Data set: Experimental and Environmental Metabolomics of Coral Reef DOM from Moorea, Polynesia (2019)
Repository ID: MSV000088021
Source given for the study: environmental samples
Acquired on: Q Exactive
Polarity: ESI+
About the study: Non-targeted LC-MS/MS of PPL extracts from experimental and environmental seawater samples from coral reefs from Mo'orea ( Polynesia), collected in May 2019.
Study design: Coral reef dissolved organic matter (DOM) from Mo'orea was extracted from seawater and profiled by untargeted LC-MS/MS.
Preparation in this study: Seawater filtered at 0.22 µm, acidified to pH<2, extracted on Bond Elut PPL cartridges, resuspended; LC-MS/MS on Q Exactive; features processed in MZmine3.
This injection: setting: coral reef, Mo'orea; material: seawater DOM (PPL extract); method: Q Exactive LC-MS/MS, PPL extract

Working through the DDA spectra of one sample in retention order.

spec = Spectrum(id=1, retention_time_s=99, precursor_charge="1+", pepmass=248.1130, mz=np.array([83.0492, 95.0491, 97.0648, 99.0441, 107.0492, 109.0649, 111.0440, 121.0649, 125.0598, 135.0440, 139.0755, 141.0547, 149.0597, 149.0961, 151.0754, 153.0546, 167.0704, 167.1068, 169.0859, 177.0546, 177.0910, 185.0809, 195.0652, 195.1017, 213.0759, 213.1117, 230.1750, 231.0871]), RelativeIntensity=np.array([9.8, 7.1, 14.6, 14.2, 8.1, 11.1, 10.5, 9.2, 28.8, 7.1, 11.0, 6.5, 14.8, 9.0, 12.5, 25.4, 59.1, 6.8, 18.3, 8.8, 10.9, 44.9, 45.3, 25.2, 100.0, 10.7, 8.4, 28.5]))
C10H18NO6+; most likely C10H14O6 as [M+NH4]+. No structure assigned. Confidence 0.97.
Fragment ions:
83.0492 C5H7O+
95.0491 C6H7O+
97.0648 C6H9O+
99.0441 C5H7O2+
107.0492 C7H7O+
109.0649 C7H9O+
111.0440 C6H7O2+
135.0440 C8H7O2+
141.0547 C7H9O3+
149.0597 C9H9O2+ loss of CH9NO4
151.0754 C9H11O2+ loss of CH7NO4
153.0546 C8H9O3+ loss of C2H9NO3
167.0704 C9H11O3+ loss of CH7NO3
169.0859 C9H13O3+ loss of CH5NO3
177.0546 C10H9O3+ loss of H9NO3
185.0809 C9H13O4+ loss of CH5NO2
195.0652 C10H11O4+ loss of 2 H2O + NH3
213.0759 C10H13O5+ loss of H2O + NH3
231.0871 C10H15O6+ loss of NH3

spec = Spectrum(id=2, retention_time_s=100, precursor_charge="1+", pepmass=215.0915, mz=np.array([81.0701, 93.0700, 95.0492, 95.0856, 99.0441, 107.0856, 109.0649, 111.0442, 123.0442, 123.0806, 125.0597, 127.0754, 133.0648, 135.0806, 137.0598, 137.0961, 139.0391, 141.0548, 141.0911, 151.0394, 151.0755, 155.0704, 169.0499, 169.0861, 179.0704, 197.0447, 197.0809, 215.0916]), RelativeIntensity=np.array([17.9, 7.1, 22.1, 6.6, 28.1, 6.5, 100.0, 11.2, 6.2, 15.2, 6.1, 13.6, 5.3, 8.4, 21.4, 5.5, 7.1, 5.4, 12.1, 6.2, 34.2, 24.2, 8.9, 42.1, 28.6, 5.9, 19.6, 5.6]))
Ion formula C10H15O5+; adduct and structure open. Confidence 1.00.
Fragment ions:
81.0701 C6H9+
93.0700 C7H9+
95.0492 C6H7O+
95.0856 C7H11+
99.0441 C5H7O2+
107.0856 C8H11+
109.0649 C7H9O+
111.0442 C6H7O2+
123.0442 C7H7O2+ loss of C3H8O3
133.0648 C9H9O+ loss of CH6O4
137.0598 C8H9O2+ loss of C2H6O3
139.0391 C7H7O3+ loss of C3H8O2
141.0548 C7H9O3+ loss of C3H6O2
141.0911 C8H13O2+ loss of C2H2O3
151.0394 C8H7O3+ loss of C2H8O2
151.0755 C9H11O2+ loss of CH2O2 + H2O
155.0704 C8H11O3+ loss of C2H4O2
169.0499 C8H9O4+ loss of C2H6O
169.0861 C9H13O3+ loss of CH2O2
179.0704 C10H11O3+ loss of 2 H2O
197.0809 C10H13O4+ loss of H2O
215.0916 C10H15O5+ (precursor)

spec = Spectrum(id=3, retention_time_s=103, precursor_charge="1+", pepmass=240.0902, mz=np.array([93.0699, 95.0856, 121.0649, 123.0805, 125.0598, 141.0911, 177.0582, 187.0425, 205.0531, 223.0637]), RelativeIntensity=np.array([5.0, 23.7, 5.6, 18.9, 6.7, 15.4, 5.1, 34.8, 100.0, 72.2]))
C8H18NO5S+; most likely C8H14O5S as [M+NH4]+. No structure assigned. Confidence 0.99.
Fragment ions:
93.0699 C7H9+
95.0856 C7H11+
141.0911 C8H13O2+ loss of H5NO3S
177.0582 C7H13O3S+ loss of CH5NO2
187.0425 C8H11O3S+ loss of 2 H2O + NH3
205.0531 C8H13O4S+ loss of H2O + NH3
223.0637 C8H15O5S+ loss of NH3

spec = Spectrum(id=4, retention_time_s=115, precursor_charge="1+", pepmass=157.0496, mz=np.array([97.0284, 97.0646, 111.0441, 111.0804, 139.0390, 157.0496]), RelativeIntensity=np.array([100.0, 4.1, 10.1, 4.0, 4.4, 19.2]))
Ion formula C7H9O4+; adduct and structure open. Confidence 1.00.
Fragment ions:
97.0284 C5H5O2+ loss of C2H4O2
111.0441 C6H7O2+ loss of CH2O2
139.0390 C7H7O3+ loss of H2O
157.0496 C7H9O4+ (precursor)

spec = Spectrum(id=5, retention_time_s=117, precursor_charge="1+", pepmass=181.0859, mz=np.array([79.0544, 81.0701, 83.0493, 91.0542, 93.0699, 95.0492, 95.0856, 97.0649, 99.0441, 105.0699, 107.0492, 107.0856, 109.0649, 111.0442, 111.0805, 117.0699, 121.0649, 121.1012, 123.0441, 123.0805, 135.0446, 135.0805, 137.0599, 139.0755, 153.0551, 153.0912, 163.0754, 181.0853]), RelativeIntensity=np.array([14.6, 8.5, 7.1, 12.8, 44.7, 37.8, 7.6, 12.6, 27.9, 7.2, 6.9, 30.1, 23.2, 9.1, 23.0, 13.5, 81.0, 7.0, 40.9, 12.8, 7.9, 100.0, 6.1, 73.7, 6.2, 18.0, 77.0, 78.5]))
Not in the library, but it fragments like a known compound (C=CCc1cc(OC)c(O)cc1C) offset by +1.9793 = +O -CH2. That gives C10H12O3 ([M+H]+). The scaffold is a hypothesis.
Fragment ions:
81.0701 C6H9+
83.0493 C5H7O+ loss of C5H6O2
91.0542 C7H7+ loss of C3H6O3
93.0699 C7H9+ loss of C3H4O3
95.0492 C6H7O+ loss of C4H6O2
95.0856 C7H11+ loss of C3H2O3
97.0649 C6H9O+ loss of C4H4O2
105.0699 C8H9+ loss of C2H4O3
107.0492 C7H7O+ loss of C3H6O2
107.0856 C8H11+ loss of C2H2O3
109.0649 C7H9O+ loss of C3H4O2
111.0442 C6H7O2+ loss of C4H6O
111.0805 C7H11O+ loss of C3H2O2
123.0441 C7H7O2+ loss of C3H6O
135.0446 C8H7O2+ loss of C2H6O
163.0754 C10H11O2+ loss of H2O
181.0853 C10H13O3+ (precursor)

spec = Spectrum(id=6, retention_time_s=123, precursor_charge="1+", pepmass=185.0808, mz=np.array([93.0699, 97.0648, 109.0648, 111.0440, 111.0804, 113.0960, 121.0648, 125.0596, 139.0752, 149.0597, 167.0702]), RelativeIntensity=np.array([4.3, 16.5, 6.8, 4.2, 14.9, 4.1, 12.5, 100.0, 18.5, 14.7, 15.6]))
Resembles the [M+H]+ spectrum of Papyracillic acid A (C=C1C(C)C(C)(O)OC12OC(=O)C=C2OC, m/z 227.0914); the precursor differs by -C2H2O. Formula C9H12O4, [M+H]+. The formula is firmer than the structure.
Fragment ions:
93.0699 C7H9+ loss of C2H4O4
97.0648 C6H9O+ loss of C3H4O3
109.0648 C7H9O+ loss of C2H4O3
111.0440 C6H7O2+ loss of C3H6O2
111.0804 C7H11O+ loss of C2H2O3
149.0597 C9H9O2+ loss of 2 H2O
167.0702 C9H11O3+ loss of H2O

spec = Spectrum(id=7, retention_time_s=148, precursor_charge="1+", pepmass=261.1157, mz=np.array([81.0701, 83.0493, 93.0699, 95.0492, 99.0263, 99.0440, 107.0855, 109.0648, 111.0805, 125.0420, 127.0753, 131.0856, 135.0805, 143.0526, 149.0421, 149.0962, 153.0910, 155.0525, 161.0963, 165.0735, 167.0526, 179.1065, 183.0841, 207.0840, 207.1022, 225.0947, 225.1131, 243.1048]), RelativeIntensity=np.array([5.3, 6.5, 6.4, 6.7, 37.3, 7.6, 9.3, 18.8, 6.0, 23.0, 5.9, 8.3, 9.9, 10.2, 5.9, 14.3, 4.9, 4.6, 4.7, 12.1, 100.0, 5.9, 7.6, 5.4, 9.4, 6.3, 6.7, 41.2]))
Best ion formula, uncertain: C12H21O4S+. Confidence 0.72.
Fragment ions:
81.0701 C6H9+
83.0493 C5H7O+
93.0699 C7H9+
95.0492 C6H7O+
99.0263 C5H7S+
99.0440 C5H7O2+
107.0855 C8H11+
109.0648 C7H9O+
111.0805 C7H11O+
125.0420 C7H9S+
131.0856 C10H11+
143.0526 C7H11OS+
149.0421 C9H9S+
155.0525 C8H11OS+
161.0963 C11H13O+
165.0735 C10H13S+ loss of C2H8O4
167.0526 C9H11OS+ loss of C3H10O3
179.1065 C11H15O2+ loss of CH6O2S
183.0841 C10H15OS+ loss of C2H6O3
207.0840 C12H15OS+ loss of 3 H2O
207.1022 C12H15O3+ loss of H6OS
225.0947 C12H17O2S+ loss of 2 H2O
225.1131 C12H17O4+ loss of H4S
243.1048 C12H19O3S+ loss of H2O

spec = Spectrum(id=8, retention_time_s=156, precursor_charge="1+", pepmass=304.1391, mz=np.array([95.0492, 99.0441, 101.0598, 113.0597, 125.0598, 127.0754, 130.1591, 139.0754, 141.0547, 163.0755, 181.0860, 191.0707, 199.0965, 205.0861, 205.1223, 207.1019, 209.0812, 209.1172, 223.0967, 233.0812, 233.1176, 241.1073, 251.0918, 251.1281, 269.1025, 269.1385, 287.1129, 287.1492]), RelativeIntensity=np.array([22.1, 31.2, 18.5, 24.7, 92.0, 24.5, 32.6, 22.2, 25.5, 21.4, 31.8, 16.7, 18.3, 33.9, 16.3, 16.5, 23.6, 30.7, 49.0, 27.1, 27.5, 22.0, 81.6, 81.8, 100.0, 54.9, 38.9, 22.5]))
C13H22NO7+; most likely C13H18O7 as [M+NH4]+. No structure assigned. Confidence 0.90.
Fragment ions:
95.0492 C6H7O+
99.0441 C5H7O2+
101.0598 C5H9O2+
113.0597 C6H9O2+
141.0547 C7H9O3+
163.0755 C10H11O2+
181.0860 C10H13O3+
191.0707 C11H11O3+
199.0965 C10H15O4+
205.0861 C12H13O3+ loss of CH9NO4
207.1019 C12H15O3+ loss of CH7NO4
209.0812 C11H13O4+ loss of C2H9NO3
209.1172 C12H17O3+ loss of CH5NO4
223.0967 C12H15O4+ loss of CH7NO3
233.0812 C13H13O4+ loss of H9NO3
241.1073 C12H17O5+ loss of CH5NO2
251.0918 C13H15O5+ loss of 2 H2O + NH3
269.1025 C13H17O6+ loss of H2O + NH3
287.1129 C13H19O7+ loss of NH3

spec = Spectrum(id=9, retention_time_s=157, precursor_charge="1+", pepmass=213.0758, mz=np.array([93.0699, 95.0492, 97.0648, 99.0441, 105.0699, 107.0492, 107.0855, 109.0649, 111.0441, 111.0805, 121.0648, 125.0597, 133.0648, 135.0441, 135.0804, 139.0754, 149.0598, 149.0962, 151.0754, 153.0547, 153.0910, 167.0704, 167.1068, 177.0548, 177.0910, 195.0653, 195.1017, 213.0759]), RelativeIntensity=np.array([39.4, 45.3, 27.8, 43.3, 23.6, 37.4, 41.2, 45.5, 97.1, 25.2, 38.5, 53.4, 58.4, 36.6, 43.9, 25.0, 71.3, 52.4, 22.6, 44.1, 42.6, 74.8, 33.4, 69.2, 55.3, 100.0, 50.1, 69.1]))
Ion formula C10H13O5+; adduct and structure open. Confidence 1.00.
Fragment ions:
93.0699 C7H9+
95.0492 C6H7O+
97.0648 C6H9O+
99.0441 C5H7O2+
105.0699 C8H9+
107.0492 C7H7O+
107.0855 C8H11+
109.0649 C7H9O+
111.0441 C6H7O2+
111.0805 C7H11O+
133.0648 C9H9O+ loss of CH4O4
135.0441 C8H7O2+ loss of C2H6O3
149.0598 C9H9O2+ loss of CH2O2 + H2O
151.0754 C9H11O2+ loss of CH2O3
153.0547 C8H9O3+ loss of C2H4O2
167.0704 C9H11O3+ loss of CH2O2
177.0548 C10H9O3+ loss of 2 H2O
195.0653 C10H11O4+ loss of H2O
213.0759 C10H13O5+ (precursor)

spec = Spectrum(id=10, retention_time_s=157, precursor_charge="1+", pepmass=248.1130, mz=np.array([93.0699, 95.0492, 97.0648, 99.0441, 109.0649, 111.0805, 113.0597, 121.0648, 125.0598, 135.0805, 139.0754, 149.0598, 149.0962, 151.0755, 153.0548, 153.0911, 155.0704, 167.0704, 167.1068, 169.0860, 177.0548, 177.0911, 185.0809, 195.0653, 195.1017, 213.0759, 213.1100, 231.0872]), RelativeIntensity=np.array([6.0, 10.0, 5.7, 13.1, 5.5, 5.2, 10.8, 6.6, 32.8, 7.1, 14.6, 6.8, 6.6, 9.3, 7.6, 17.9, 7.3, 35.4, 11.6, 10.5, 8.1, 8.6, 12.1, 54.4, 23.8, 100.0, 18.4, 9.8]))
C10H18NO6+; most likely C10H14O6 as [M+NH4]+. No structure assigned. Confidence 0.95.
Fragment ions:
93.0699 C7H9+
95.0492 C6H7O+
97.0648 C6H9O+
99.0441 C5H7O2+
109.0649 C7H9O+
111.0805 C7H11O+
113.0597 C6H9O2+
149.0598 C9H9O2+ loss of CH9NO4
151.0755 C9H11O2+ loss of CH7NO4
153.0548 C8H9O3+ loss of C2H9NO3
155.0704 C8H11O3+ loss of C2H7NO3
167.0704 C9H11O3+ loss of CH7NO3
169.0860 C9H13O3+ loss of CH5NO3
177.0548 C10H9O3+ loss of H9NO3
185.0809 C9H13O4+ loss of CH5NO2
195.0653 C10H11O4+ loss of 2 H2O + NH3
213.0759 C10H13O5+ loss of H2O + NH3
231.0872 C10H15O6+ loss of NH3

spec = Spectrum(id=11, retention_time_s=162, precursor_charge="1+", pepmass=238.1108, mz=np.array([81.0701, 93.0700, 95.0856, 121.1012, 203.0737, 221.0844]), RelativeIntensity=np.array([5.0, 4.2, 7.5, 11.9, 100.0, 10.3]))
C9H20NO4S+; most likely C9H16O4S as [M+NH4]+. No structure assigned. Confidence 0.96.
Fragment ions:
81.0701 C6H9+
93.0700 C7H9+
95.0856 C7H11+
203.0737 C9H15O3S+ loss of H2O + NH3
221.0844 C9H17O4S+ loss of NH3

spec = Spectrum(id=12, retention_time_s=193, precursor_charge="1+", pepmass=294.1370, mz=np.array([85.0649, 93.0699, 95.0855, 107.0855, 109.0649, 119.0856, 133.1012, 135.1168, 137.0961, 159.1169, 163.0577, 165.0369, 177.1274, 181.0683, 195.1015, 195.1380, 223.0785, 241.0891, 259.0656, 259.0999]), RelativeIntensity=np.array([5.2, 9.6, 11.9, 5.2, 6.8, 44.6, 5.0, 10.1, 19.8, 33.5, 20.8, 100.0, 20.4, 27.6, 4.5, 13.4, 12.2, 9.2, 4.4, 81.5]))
Ion formula C12H24NO5S+; adduct and structure open. Confidence 0.99.
Fragment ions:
85.0649 C5H9O+
93.0699 C7H9+
95.0855 C7H11+
107.0855 C8H11+
109.0649 C7H9O+
119.0856 C9H11+
135.1168 C10H15+
159.1169 C12H15+
163.0577 C10H11S+
165.0369 C9H9OS+
181.0683 C10H13OS+
195.1015 C11H15O3+ loss of CH9NO2S
195.1380 C12H19O2+ loss of H5NO3S
223.0785 C12H15O2S+ loss of H9NO3
241.0891 C12H17O3S+ loss of 2 H2O + NH3
259.0999 C12H19O4S+ loss of H2O + NH3
